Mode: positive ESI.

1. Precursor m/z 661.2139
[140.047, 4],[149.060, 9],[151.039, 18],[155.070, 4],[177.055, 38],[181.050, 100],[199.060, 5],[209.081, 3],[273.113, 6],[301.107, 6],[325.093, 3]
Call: Composition C32H37O15+; not identified further. (p = 0.98). tR 192 s.
Peaks: 149.060 C9H9O2+ | 151.039 C8H7O3+ | 177.055 C10H9O3+ | 181.050 C9H9O4+ | 199.060 C9H11O5+ | 273.113 C16H17O4+ | 301.107 C17H17O5+

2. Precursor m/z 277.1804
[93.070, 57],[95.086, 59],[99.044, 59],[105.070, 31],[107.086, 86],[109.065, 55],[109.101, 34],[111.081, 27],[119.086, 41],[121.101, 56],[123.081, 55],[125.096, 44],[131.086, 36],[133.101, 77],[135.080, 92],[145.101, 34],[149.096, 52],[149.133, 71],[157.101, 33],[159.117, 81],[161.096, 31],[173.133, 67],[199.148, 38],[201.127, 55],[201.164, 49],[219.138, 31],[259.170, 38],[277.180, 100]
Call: Composition C17H25O3+; not identified further. (p = 1.00). tR 193 s.
Peaks: 93.070 C7H9+ | 95.086 C7H11+ | 99.044 C5H7O2+ | 105.070 C8H9+ | 107.086 C8H11+ | 109.065 C7H9O+ | 109.101 C8H13+ | 111.081 C7H11O+ | 119.086 C9H11+ | 131.086 C10H11+ | 145.101 C11H13+ | 149.096 C10H13O+ | 149.133 C11H17+ | 157.101 C12H13+ | 159.117 C12H15+ | 161.096 C11H13O+ | 173.133 C13H17+ | 199.148 C15H19+ (C2H6O3 lost) | 201.127 C14H17O+ (C3H8O2 lost) | 201.164 C15H21+ (C2H4O3 lost) | 219.138 C14H19O2+ (C3H6O lost) | 259.170 C17H23O2+ (H2O lost) | 277.180 C17H25O3+ (precursor)

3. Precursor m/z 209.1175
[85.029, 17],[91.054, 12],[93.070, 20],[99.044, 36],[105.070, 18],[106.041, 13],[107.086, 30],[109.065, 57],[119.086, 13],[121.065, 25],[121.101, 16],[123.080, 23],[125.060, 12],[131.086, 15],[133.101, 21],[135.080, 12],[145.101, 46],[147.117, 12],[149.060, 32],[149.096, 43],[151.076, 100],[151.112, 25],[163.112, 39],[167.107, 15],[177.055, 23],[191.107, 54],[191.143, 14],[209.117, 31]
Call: Composition C12H17O3+; not identified further. (p = 1.00). tR 194 s.
Peaks: 85.029 C4H5O2+ | 91.054 C7H7+ | 93.070 C7H9+ | 99.044 C5H7O2+ | 105.070 C8H9+ | 106.041 C7H6O+• | 107.086 C8H11+ | 109.065 C7H9O+ | 119.086 C9H11+ (C3H6O3 lost) | 121.065 C8H9O+ (C4H8O2 lost) | 125.060 C7H9O2+ (C5H8O lost) | 131.086 C10H11+ (C2H6O3 lost) | 145.101 C11H13+ (CH2O2 + H2O lost) | 147.117 C11H15+ (CH2O3 lost) | 149.060 C9H9O2+ (C3H8O lost) | 149.096 C10H13O+ (C2H4O2 lost) | 151.076 C9H11O2+ (C3H6O lost) | 151.112 C10H15O+ (C2H2O2 lost) | 163.112 C11H15O+ (CH2O2 lost) | 167.107 C10H15O2+ (C2H2O lost) | 191.107 C12H15O2+ (H2O lost) | 209.117 C12H17O3+ (precursor)

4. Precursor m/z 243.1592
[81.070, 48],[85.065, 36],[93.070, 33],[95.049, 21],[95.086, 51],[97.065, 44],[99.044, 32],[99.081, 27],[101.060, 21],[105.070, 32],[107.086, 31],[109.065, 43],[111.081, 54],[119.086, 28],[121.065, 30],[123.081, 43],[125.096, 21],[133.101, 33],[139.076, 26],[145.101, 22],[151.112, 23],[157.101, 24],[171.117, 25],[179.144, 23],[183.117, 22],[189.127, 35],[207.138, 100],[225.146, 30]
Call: C13H23O4+; most likely C13H22O4 as [M+H]+. No structure assigned. (p = 0.85). tR 194 s.
Peaks: 81.070 C6H9+ | 85.065 C5H9O+ | 93.070 C7H9+ | 95.049 C6H7O+ | 95.086 C7H11+ | 97.065 C6H9O+ | 99.044 C5H7O2+ | 99.081 C6H11O+ | 101.060 C5H9O2+ | 105.070 C8H9+ | 107.086 C8H11+ | 109.065 C7H9O+ | 111.081 C7H11O+ | 119.086 C9H11+ | 121.065 C8H9O+ | 139.076 C8H11O2+ | 145.101 C11H13+ (C2H10O4 lost) | 151.112 C10H15O+ (C3H8O3 lost) | 157.101 C12H13+ (CH10O4 lost) | 171.117 C13H15+ (H8O4 lost) | 179.144 C12H19O+ (CH2O2 + H2O lost) | 189.127 C13H17O+ (3 H2O lost) | 207.138 C13H19O2+ (2 H2O lost)

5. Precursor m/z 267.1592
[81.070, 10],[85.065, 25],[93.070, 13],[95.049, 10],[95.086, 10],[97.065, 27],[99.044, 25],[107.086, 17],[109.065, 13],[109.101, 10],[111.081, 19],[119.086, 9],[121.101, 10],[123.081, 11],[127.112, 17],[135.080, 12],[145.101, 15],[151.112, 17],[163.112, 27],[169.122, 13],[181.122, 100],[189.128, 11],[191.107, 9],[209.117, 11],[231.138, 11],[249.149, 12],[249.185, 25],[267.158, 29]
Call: Composition C15H23O4+; not identified further. Possibly formed in the source. (p = 1.00). tR 195 s.
Peaks: 81.070 C6H9+ | 85.065 C5H9O+ | 93.070 C7H9+ | 95.049 C6H7O+ | 95.086 C7H11+ | 97.065 C6H9O+ | 99.044 C5H7O2+ | 107.086 C8H11+ | 109.065 C7H9O+ | 109.101 C8H13+ | 111.081 C7H11O+ | 119.086 C9H11+ | 127.112 C8H15O+ | 145.101 C11H13+ | 151.112 C10H15O+ | 163.112 C11H15O+ | 169.122 C10H17O2+ (C5H6O2 lost) | 181.122 C11H17O2+ (C4H6O2 lost) | 189.128 C13H17O+ (C2H6O3 lost) | 191.107 C12H15O2+ (C3H8O2 lost) | 209.117 C12H17O3+ (C3H6O lost) | 231.138 C15H19O2+ (2 H2O lost) | 249.149 C15H21O3+ (H2O lost) | 267.158 C15H23O4+ (precursor)

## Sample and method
Organism listed for the study: Homo sapiens
Instrument: Q Exactive
Material: surface swab
Setting: house
Extract: ethanol
Project: Homechem LCMS data
Accession: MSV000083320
